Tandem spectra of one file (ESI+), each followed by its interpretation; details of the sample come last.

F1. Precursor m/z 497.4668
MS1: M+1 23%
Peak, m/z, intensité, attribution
1, 89.0953, 151, C5H13O+
2, 92.9324, 148, 
3, 169.0972, 146, C8H13N2O2+
4, 197.2021, 376, 
5, 198.1851, 863, C12H24NO+
6, 215.2118, 325, C12H27N2O+
7, 307.3096, 324, C20H39N2+ loss of C10H22O3
8, 308.2942, 1000, C20H38NO+ loss of C10H23NO2
9, 325.3193, 406, 
10, 410.3975, 180, C26H52NO2+ loss of C4H9NO
11, 466.4196, 171, 
12, 479.4542, 255, 
Annotation: Ion C30H61N2O3+, likely [M+H]+ of C30H60N2O3; structure open. Likely class: Fatty Acyls. (p = 0.97). Retention 13.4 min.
Chance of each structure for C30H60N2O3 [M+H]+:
- N-[2-(decanoylamino)ethyl]-12-hydroxyoctadecanamide, CCCCCCCCCC(=O)NCCNC(=O)CCCCCCCCCCC(O)CCCCCC (48%)
- other (52%)

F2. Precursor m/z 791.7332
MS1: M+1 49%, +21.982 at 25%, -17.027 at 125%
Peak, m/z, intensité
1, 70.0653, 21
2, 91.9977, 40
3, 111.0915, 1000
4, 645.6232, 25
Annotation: Unknown. Retention 13.4 min.

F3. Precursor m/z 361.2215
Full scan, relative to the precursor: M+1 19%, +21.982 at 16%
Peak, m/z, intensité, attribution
1, 121.0791, 39, 
2, 129.0181, 1000, C5H5O4+
3, 139.0026, 51, 
4, 157.0126, 56, C6H5O5+
5, 185.0810, 382, C9H13O4+ loss of C9H20O3
6, 215.0815, 40, 
7, 303.8587, 41, 
8, 357.4311, 43, 
Annotation: [M+H]+ of C18H32O7: Tributyl citrate, CCCCOC(=O)CC(O)(CC(=O)OCCCC)C(=O)OCCCC, or an isomer much like it. Likely class: Carboxylic acids and derivatives. (p = 0.91). Retention 13.5 min.
Chance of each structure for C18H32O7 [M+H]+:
- Tributyl citrate, CCCCOC(=O)CC(O)(CC(=O)OCCCC)C(=O)OCCCC (41%)
- tris(2-methylpropyl) 2-hydroxypropane-1,2,3-tricarboxylate, CC(C)COC(=O)CC(O)(CC(=O)OCC(C)C)C(=O)OCC(C)C (5%)
- other (54%)

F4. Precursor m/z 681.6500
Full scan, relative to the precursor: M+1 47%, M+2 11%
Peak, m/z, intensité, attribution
1, 83.0853, 20, 
2, 100.1119, 429, C6H14N+
3, 117.1384, 78, C6H17N2+
4, 364.3564, 243, C24H46NO+
5, 381.3831, 1000, C24H49N2O+
6, 645.6279, 468, C42H81N2O2+ loss of 2 H2O
Annotation: Ion formula C42H85N2O4+; adduct and structure open. Likely class: Fatty Acyls. (p = 1.00). Retention 13.5 min.

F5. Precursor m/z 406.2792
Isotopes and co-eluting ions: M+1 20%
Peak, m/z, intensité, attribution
1, 129.0182, 1000, C5H5O4+
2, 183.8240, 166, 
3, 185.0802, 965, C9H13O4+
4, 240.9105, 165, 
5, 259.1498, 157, 
6, 381.7920, 169, 
Annotation: Ion C20H40NO7+, likely [M+NH4]+ of C20H36O7; structure open. Likely class: Carboxylic acids and derivatives. (p = 0.97). Retention 13.5 min.
Chance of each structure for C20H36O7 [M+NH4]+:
- CCCCCCOC(=O)C(O)(CC(=O)OCCCC)CC(=O)OCCCC (28%)
- CCCCCCOC(=O)CC(O)(CC(=O)OCCCC)C(=O)OCCCC (in silico) (15%)
- tributyl 2-ethoxypropane-1,2,3-tricarboxylate, CCCCOC(=O)CC(CC(=O)OCCCC)(OCC)C(=O)OCCCC (4%)
- other (53%)

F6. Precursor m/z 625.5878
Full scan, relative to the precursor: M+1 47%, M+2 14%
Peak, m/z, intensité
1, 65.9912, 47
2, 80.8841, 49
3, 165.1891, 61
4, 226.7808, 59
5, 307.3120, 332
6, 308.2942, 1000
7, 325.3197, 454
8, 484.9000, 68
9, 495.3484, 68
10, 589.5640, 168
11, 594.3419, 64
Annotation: Unknown. Retention 13.5 min.

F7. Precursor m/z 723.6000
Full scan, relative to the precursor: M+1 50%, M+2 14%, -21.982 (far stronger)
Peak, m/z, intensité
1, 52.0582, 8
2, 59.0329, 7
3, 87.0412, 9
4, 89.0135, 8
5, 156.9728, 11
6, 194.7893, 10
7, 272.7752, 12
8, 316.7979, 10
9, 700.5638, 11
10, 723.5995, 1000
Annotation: Unassigned. Retention 13.5 min.

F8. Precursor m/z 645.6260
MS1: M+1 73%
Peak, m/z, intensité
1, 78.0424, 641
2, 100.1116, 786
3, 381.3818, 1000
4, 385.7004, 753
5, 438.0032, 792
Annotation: Not annotated. Retention 13.6 min.

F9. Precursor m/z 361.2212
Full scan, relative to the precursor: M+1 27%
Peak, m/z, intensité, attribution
1, 55.9245, 32, 
2, 126.9167, 42, 
3, 129.0180, 1000, C5H5O4+
4, 139.0027, 51, 
5, 185.0809, 321, C9H13O4+ loss of C9H20O3
6, 294.2618, 41, 
Annotation: [M+H]+ of C18H32O7: Tributyl citrate, CCCCOC(=O)CC(O)(CC(=O)OCCCC)C(=O)OCCCC, or an isomer much like it. Likely class: Carboxylic acids and derivatives. (p = 0.90). Retention 13.6 min.
Chance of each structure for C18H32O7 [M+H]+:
- Tributyl citrate, CCCCOC(=O)CC(O)(CC(=O)OCCCC)C(=O)OCCCC (41%)
- tris(2-methylpropyl) 2-hydroxypropane-1,2,3-tricarboxylate, CC(C)COC(=O)CC(O)(CC(=O)OCC(C)C)C(=O)OCC(C)C (5%)
- other (54%)

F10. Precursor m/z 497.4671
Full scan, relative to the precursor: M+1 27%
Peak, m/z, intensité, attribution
1, 60.9030, 138, 
2, 98.9603, 163, 
3, 121.0771, 156, 
4, 172.2154, 158, 
5, 197.2002, 171, C12H25N2+
6, 198.1850, 1000, C12H24NO+
7, 215.0686, 172, 
8, 215.2113, 566, C12H27N2O+
9, 307.3100, 284, C20H39N2+ loss of C10H22O3
10, 308.2949, 832, C20H38NO+ loss of C10H23NO2
11, 325.3224, 444, 
12, 479.4546, 238, 
Annotation: Ion C30H61N2O3+, likely [M+H]+ of C30H60N2O3; structure open. Likely class: Fatty Acyls. (p = 0.97). Retention 13.6 min.
Chance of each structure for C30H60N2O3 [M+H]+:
- N-[2-(decanoylamino)ethyl]-12-hydroxyoctadecanamide, CCCCCCCCCC(=O)NCCNC(=O)CCCCCCCCCCC(O)CCCCCC (48%)
- other (52%)

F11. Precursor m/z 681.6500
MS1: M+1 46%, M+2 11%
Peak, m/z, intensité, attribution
1, 100.1119, 443, C6H14N+
2, 117.1383, 87, C6H17N2+
3, 364.3565, 227, C24H46NO+
4, 381.3832, 1000, C24H49N2O+
5, 645.6281, 580, C42H81N2O2+ loss of 2 H2O
Annotation: Ion formula C42H85N2O4+; adduct and structure open. Likely class: Fatty Acyls. (p = 1.00). Retention 13.6 min.

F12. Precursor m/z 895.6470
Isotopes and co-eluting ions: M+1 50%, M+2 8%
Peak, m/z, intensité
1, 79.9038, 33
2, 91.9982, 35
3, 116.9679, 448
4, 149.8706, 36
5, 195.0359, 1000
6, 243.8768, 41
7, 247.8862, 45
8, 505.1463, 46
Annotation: No annotation. Retention 13.6 min.

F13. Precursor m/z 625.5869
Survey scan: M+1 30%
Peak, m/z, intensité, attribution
1, 63.8961, 43, 
2, 199.9128, 62, 
3, 307.3110, 459, C20H39N2+
4, 308.2939, 1000, C20H38NO+
5, 325.3205, 349, C20H41N2O+
6, 360.0209, 60, 
7, 589.5638, 231, C38H73N2O2+ loss of 2 H2O
Annotation: Ion formula C38H77N2O4+; adduct and structure open. Likely class: Fatty Acyls. (p = 0.97). Retention 13.6 min.

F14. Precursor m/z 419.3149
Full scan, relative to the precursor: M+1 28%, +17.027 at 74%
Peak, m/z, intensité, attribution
1, 57.0701, 379, C4H9+
2, 71.0855, 824, C5H11+
3, 85.1011, 325, C6H13+
4, 149.0231, 1000, C8H5O3+
5, 343.7371, 73, 
Annotation: Precursor ion composition C26H43O4+; no structure assigned. Retention 13.6 min.

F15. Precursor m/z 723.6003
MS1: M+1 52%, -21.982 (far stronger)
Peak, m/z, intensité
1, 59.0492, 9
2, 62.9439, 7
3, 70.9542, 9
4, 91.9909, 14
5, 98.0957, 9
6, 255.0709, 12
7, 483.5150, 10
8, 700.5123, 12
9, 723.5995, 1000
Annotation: Unknown. Retention 13.6 min.

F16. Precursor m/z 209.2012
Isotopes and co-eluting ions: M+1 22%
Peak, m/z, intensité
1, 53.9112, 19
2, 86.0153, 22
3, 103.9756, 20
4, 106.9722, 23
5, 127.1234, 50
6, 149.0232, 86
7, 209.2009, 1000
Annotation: Unknown. Retention 13.7 min.

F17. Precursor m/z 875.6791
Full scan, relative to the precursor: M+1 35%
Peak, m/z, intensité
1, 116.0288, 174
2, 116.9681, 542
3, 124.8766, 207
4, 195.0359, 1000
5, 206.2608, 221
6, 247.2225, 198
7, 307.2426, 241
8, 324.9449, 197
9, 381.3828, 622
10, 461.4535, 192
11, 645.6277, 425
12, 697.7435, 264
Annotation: Unknown. Retention 13.7 min.

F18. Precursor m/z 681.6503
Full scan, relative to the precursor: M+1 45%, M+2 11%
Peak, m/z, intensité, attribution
1, 83.0855, 23, 
2, 100.1119, 408, C6H14N+
3, 117.1385, 81, C6H17N2+
4, 364.3566, 231, C24H46NO+
5, 381.3832, 1000, C24H49N2O+
6, 645.6284, 539, C42H81N2O2+ loss of 2 H2O
Annotation: Ion formula C42H85N2O4+; adduct and structure open. Likely class: Fatty Acyls. (p = 1.00). Retention 13.7 min.

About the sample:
Organism or sample type: Homo sapiens
MS platform: Thermo Q Exactive Orbitrap
Material: lung cancer cells
Time: 24 hours
Method: reversed phase C30, positive mode
Strain: A549
Genotype: wild type
Treatment: 13C3 serine tracer
Dataset: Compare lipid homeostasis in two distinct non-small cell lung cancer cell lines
